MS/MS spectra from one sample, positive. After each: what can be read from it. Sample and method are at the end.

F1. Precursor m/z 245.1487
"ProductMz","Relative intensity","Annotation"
"60.9263","2",""
"69.0703","3",""
"79.9103","3",""
"81.0701","3",""
"84.0445","16","C4H6NO+"
"85.0286","32","C4H5O2+"
"86.0966","28","C5H12N+"
"98.0965","14","C6H12N+"
"99.0442","3",""
"116.1068","100","C6H14NO+"
"127.0150","5",""
"130.0495","7","C5H8NO3+"
"141.0903","7","C8H13O2+"
"142.0445","3",""
"170.9131","6",""
"176.9954","3",""
"182.1175","20","C10H16NO2+ (loss of CH5NO2)"
"184.9537","4",""
"187.0948","4",""
"195.0072","7",""
"196.9288","4",""
"198.9102","4",""
"198.9738","6",""
"204.9918","22",""
"223.0021","13",""
"223.0730","4",""
"228.1237","16","C11H18NO4+ (loss of NH3)"
Assignment: C11H21N2O4+; most likely C11H20N2O4 as [M+H]+. No structure assigned. Likely class: Carboxylic acids and derivatives. RT = 2.6 min.
Ranked candidates for C11H20N2O4 [M+H]+: CC(C)CC(C=O)NC(=O)CCC(N)C(=O)O, p=10%; other, p=90%

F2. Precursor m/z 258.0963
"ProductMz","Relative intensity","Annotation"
"75.0781","1",""
"81.0704","1",""
"82.0655","23","C5H8N+"
"85.0288","24","C4H5O2+"
"102.8536","1",""
"104.1075","2",""
"110.0604","2",""
"111.0441","3",""
"113.9637","3",""
"128.0703","100","C6H10NO2+"
"129.0737","2",""
"131.0339","6","C5H7O4+"
"148.0754","2",""
"166.0865","6","C9H12NO2+ (loss of C2H4O4)"
"168.1018","2",""
"188.8805","2",""
"194.0809","2",""
"206.8909","2",""
"212.0913","61","C10H14NO4+ (loss of CH2O2)"
"213.0946","2",""
"219.2268","1",""
"229.9278","2",""
"230.1020","7","C10H16NO5+ (loss of CO)"
"240.0879","2",""
"258.0965","37","precursor"
Assignment: C11H16NO6+; most likely C11H15NO6 as [M+H]+. No structure assigned. Likely class: Carboxylic acids and derivatives. RT = 2.7 min.
Ranked candidates for C11H15NO6 [M+H]+: 2-(2,7-dioxoazepan-1-yl)pentanedioic acid, O=C(O)CCC(C(=O)O)N1C(=O)CCCCC1=O, p=44%; 2-(4-methyl-2,6-dioxopiperidin-1-yl)pentanedioic acid, CC1CC(=O)N(C(CCC(=O)O)C(=O)O)C(=O)C1, p=8%; other, p=48%

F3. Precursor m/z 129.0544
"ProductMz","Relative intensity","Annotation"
"55.0184","2",""
"55.0550","27","C4H7+ (loss of C2H2O3)"
"57.0341","2",""
"57.0705","2",""
"59.0498","36","C3H7O+ (loss of C3H2O2)"
"67.0549","2",""
"68.9976","3",""
"69.0340","2",""
"69.0704","50",""
"71.0497","20","C4H7O+ (loss of C2H2O2)"
"71.0861","2",""
"73.0653","14","C4H9O+ (loss of C2O2)"
"74.9314","2",""
"78.9975","4",""
"83.0495","7","C5H7O+ (loss of CH2O2)"
"83.0859","36",""
"84.0449","3",""
"84.0813","2",""
"84.9603","2",""
"87.0444","100","C4H7O2+ (loss of C2H2O)"
"87.0809","2",""
"88.0479","3",""
"88.0759","13",""
"89.0603","3",""
"92.9007","3",""
"93.0700","3",""
"101.0601","3",""
"106.0054","2",""
"107.0709","3",""
"110.9114","2",""
"111.0441","76","C6H7O2+ (loss of H2O)"
"111.0802","15",""
"111.1170","4",""
"112.0475","3",""
"113.9640","2",""
"129.0544","40","precursor"
Assignment: C6H9O3+; most likely C6H8O3 as [M+H]+. No structure assigned. RT = 2.9 min

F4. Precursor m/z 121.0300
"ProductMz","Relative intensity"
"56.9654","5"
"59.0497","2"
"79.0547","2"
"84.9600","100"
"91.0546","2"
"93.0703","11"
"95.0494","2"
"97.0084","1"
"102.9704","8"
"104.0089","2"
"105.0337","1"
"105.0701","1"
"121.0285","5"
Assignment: No annotation. RT = 4.3 min

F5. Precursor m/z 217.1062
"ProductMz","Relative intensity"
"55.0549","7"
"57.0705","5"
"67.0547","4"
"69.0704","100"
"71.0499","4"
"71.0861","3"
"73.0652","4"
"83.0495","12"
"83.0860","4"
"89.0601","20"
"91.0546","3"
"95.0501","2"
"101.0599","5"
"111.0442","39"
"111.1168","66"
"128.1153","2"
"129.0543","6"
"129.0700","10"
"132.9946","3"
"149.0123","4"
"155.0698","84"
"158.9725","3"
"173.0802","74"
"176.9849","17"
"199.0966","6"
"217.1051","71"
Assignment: No annotation. RT = 6.1 min

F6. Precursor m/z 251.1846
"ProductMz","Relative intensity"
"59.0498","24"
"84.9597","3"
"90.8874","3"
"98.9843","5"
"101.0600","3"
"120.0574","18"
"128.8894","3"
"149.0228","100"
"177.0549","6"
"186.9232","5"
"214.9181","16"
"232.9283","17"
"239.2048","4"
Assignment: Unassigned. RT = 6.1 min

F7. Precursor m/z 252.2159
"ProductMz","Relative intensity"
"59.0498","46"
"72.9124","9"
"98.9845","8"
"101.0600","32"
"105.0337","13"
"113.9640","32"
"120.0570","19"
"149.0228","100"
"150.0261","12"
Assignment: No annotation. RT = 6.6 min

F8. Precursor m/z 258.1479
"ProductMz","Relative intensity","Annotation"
"80.0572","3",""
"81.0704","3",""
"90.0195","3",""
"90.9136","2",""
"111.0440","3",""
"113.9319","3",""
"113.9634","5",""
"114.0911","26","C6H12NO+"
"130.0648","100","C9H8N+"
"158.0983","3",""
"172.0755","3",""
"177.0782","3",""
"179.0699","4",""
"179.0843","4",""
"193.0835","3",""
"197.0958","13","C14H13O+ (loss of C2H7NO)"
"217.9899","5",""
"221.0457","4",""
"258.1479","79","precursor"
Assignment: Ion formula C16H20NO2+; adduct and structure open. Likely class: Indoles and derivatives. RT = 7.5 min.
Ranked candidates for C16H19NO2 [M+H]+: C=CCCCOC(=O)CCc1c[nH]c2ccccc12 (in silico), p=11%; other, p=89%

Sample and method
Listed for the study as a whole: Bacteria, Fungi
Instrument: Q Exactive Plus
Study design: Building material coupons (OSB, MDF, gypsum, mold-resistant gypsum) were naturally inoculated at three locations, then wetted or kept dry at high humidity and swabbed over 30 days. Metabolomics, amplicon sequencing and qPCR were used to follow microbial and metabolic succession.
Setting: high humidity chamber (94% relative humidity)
Material: building material coupon swab
Project: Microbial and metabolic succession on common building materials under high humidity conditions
